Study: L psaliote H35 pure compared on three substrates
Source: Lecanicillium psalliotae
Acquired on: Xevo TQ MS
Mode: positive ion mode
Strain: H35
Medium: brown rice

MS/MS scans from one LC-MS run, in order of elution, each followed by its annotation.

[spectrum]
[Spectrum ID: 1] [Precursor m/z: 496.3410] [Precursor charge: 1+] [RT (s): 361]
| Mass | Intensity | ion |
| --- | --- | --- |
| 184.0739 | 100 | C5H15NO4P+ |
| 496.3399 | 67 | C24H51NO7P+ precursor |
| 478.3286 | 28 | C24H49NO6P+ (loss of H2O) |
| 104.1074 | 20 | C5H14NO+ |
| 479.3343 | 7 |  |
| 86.0974 | 7 | C5H12N+ |
| 125.0003 | 6 | C2H6O4P+ |
| 185.0763 | 4 |  |
| 313.2733 | 4 |  |
Annotation: [M+H]+ of LPC 16:0, C24H50NO7P (rule-based lipid annotation). The spectrum gives chain length, not branching or attachment site.

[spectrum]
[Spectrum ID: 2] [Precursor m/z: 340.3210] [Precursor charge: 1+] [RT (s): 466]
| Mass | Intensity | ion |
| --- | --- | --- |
| 298.3105 | 100 | C19H40NO+ (loss of C2H2O) |
| 299.3162 | 21 |  |
| 135.1238 | 9 |  |
| 301.0759 | 9 |  |
| 300.3113 | 9 |  |
| 121.1005 | 7 | C9H13+ |
| 242.2493 | 3 |  |
| 299.2407 | 2 |  |
Annotation: Ion formula C21H42NO2+; adduct and structure open. Confidence 0.98.

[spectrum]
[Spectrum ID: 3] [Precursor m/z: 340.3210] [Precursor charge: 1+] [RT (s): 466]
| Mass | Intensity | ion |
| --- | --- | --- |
| 298.3109 | 100 | C19H40NO+ (loss of C2H2O) |
| 299.3145 | 34 |  |
| 301.0752 | 7 |  |
| 81.0652 | 3 |  |
| 300.3199 | 3 |  |
| 129.0888 | 3 |  |
| 255.2646 | 3 |  |
| 149.1329 | 3 |  |
| 107.0860 | 2 |  |
| 300.3063 | 2 |  |
Annotation: Ion formula C21H42NO2+; adduct and structure open. Confidence 0.98.

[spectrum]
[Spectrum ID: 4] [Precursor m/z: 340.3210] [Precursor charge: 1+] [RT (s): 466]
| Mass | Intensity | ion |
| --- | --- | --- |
| 298.3107 | 100 | C19H40NO+ (loss of C2H2O) |
| 299.3124 | 18 |  |
| 301.0709 | 10 |  |
| 246.1065 | 7 |  |
| 300.3185 | 6 |  |
| 217.8889 | 3 |  |
| 191.1470 | 3 |  |
| 177.1617 | 2 |  |
Annotation: Ion formula C21H42NO2+; adduct and structure open. Confidence 0.98.

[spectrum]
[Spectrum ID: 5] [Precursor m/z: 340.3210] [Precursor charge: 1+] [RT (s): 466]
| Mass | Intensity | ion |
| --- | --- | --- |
| 298.3102 | 100 | C19H40NO+ (loss of C2H2O) |
| 299.3112 | 20 |  |
| 301.0749 | 6 |  |
| 109.1037 | 5 |  |
| 300.3186 | 5 |  |
| 299.3312 | 4 |  |
| 167.1565 | 4 |  |
| 123.1180 | 4 |  |
| 301.0620 | 3 |  |
| 301.0900 | 3 |  |
| 187.1482 | 3 |  |
| 133.0894 | 3 |  |
| 298.8117 | 2 |  |
| 199.0193 | 2 |  |
Annotation: Ion formula C21H42NO2+; adduct and structure open. Confidence 0.98.

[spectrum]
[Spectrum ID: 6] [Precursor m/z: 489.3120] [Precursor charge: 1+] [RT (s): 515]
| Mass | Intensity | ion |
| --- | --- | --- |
| 377.1873 | 100 | C21H30O4P+ |
| 378.1924 | 23 |  |
| 433.2494 | 22 | C25H38O4P+ (loss of C4H8) |
| 321.1265 | 18 | C17H22O4P+ |
| 322.1298 | 14 |  |
| 434.2584 | 11 | C25H39O4P+• |
| 265.0632 | 9 | C13H14O4P+ |
| 321.1396 | 7 |  |
| 287.2420 | 6 |  |
| 321.1058 | 5 |  |
| 489.3174 | 5 | C29H46O4P+ precursor |
| 377.3413 | 4 |  |
| 109.1046 | 4 |  |
| 473.3590 | 4 |  |
Annotation: Ion C29H46O4P+, likely [M+H]+ of C29H45O4P; structure open. Class: Organic phosphoric acids and derivatives. Confidence 0.91.
Candidates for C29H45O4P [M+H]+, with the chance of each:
  30% bis(2,4-ditert-butylphenyl) methyl phosphate, COP(=O)(Oc1ccc(C(C)(C)C)cc1C(C)(C)C)Oc1ccc(C(C)(C)C)cc1C(C)(C)C
  8% Cc1cc(C(C)(C)C)c(OP(=O)(O)Oc2ccc(C(C)(C)C)cc2C(C)(C)C)c(C(C)(C)C)c1 (in silico)
  62% none of these
